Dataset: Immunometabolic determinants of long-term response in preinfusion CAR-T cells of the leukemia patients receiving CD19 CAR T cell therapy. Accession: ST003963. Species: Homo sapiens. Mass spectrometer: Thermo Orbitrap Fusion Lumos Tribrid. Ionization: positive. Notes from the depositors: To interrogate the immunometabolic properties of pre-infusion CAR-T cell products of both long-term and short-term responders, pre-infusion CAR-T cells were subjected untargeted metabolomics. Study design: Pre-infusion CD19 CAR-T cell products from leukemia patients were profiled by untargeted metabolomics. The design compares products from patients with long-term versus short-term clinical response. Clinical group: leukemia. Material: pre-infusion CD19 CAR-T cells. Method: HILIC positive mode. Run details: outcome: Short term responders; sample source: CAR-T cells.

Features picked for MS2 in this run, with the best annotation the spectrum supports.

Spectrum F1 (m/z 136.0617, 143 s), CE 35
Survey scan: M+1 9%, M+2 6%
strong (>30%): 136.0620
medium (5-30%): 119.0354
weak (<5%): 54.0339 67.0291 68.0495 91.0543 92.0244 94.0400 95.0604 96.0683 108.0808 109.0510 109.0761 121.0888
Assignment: Neutral losses: H3N (ammonia) to 119.0354. Tentative: Adenine (C5H5N5, [M+H]+), Nc1ncnc2[nH]cnc12, or a close isomer.

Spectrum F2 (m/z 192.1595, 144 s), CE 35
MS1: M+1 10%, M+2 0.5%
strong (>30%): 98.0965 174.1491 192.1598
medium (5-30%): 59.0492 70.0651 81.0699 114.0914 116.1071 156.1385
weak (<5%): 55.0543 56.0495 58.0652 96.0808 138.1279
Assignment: Neutral losses: H2O (water) to 174.1491. C9H21NO3, seen as [M+H]+. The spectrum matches Triisopropanolamine, CC(O)CN(CC(C)O)CC(C)O (MSI level 2).

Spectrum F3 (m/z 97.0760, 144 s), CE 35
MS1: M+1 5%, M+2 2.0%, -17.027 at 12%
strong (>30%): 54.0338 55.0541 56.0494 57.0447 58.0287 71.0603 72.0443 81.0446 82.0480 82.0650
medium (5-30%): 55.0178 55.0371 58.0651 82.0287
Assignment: Assigned ions: 81.0446 C4H5N2+, 71.0603 C3H7N2+, 56.0494 C3H6N+, 55.0541 C4H7+. Composition C5H9N2+; not identified further.

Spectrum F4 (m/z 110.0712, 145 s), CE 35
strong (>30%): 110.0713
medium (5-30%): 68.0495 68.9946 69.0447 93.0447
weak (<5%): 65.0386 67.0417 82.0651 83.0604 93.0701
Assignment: Fragment formulas: 93.0447 C5H5N2+, 83.0604 C4H7N2+, 69.0447 C3H5N2+, 68.0495 C4H6N+. Composition C5H8N3+; not identified further.

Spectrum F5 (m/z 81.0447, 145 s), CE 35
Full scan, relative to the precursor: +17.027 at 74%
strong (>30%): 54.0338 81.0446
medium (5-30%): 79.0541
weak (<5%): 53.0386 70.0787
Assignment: C4H5N2+; most likely C4H4N2 as [M+H]+. No structure assigned.
Ranked candidates: Pyrimidine, c1cncnc1 as [M+H]+, p=15% | 1H-imidazol-5-ylmethanol, OCc1cnc[nH]1 as [M+H-H2O]+, p=7% | Pyrazine, c1cnccn1 as [M+H]+, p=3% | other, p=75%

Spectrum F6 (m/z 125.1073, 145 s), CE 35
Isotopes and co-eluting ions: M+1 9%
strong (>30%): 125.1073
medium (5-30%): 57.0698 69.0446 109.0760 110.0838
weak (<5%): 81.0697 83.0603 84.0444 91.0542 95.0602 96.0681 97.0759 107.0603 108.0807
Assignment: Fragments: 109.0760 C6H9N2+, 95.0602 C5H7N2+, 83.0603 C4H7N2+, 81.0697 C6H9+, 69.0446 C3H5N2+, 57.0698 C4H9+. Composition C7H13N2+; not identified further.

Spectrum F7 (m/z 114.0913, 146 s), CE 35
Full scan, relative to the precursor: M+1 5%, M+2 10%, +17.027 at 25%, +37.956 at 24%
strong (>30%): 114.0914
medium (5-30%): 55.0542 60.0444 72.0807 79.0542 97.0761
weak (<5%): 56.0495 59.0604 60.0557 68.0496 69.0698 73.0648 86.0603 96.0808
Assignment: Fragments: 79.0542 C6H7+, 73.0648 C4H9O+, 72.0807 C4H10N+, 69.0698 C5H9+, 60.0444 C2H6NO+, 55.0542 C4H7+. Composition C6H12NO+; not identified further.

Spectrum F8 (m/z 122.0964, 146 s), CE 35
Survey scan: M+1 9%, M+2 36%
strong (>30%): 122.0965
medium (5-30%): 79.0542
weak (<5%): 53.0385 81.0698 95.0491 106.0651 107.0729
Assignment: Fragments: 106.0651 C7H8N+, 81.0698 C6H9+, 79.0542 C6H7+. C8H12N+; most likely C8H11N as [M+H]+. No structure assigned.
Ranked candidates for C8H11N [M+H]+: 2,4,6-Trimethylpyridine, Cc1cc(C)nc(C)c1, p=32% | 2,3,6-trimethylpyridine, Cc1ccc(C)c(C)n1, p=6% | other, p=62%

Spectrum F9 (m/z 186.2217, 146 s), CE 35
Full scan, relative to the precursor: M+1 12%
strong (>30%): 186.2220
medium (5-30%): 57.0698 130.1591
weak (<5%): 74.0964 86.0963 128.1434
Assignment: Neutral losses: C4H8 (butene) to 130.1591. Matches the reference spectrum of Tributylamine. Formula C12H27N, ion [M+H]+, structure CCCCN(CCCC)CCCC.

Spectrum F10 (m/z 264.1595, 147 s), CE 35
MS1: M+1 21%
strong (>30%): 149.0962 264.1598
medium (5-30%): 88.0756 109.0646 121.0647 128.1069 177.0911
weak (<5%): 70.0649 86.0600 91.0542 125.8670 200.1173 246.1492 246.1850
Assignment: Fragment formulas: 149.0962 C10H13O+, 128.1069 C7H14NO+, 88.0756 C4H10NO+. Composition C15H22NO3+; not identified further.

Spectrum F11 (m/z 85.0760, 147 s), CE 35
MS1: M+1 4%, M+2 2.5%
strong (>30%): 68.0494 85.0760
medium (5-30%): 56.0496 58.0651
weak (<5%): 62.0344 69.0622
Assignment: Assigned ions: 68.0494 C4H6N+, 58.0651 C3H8N+, 56.0496 C3H6N+. Composition C4H9N2+; not identified further.

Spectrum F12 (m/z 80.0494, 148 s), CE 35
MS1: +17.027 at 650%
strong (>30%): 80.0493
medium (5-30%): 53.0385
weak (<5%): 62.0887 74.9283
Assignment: Composition C5H6N+; not identified further.
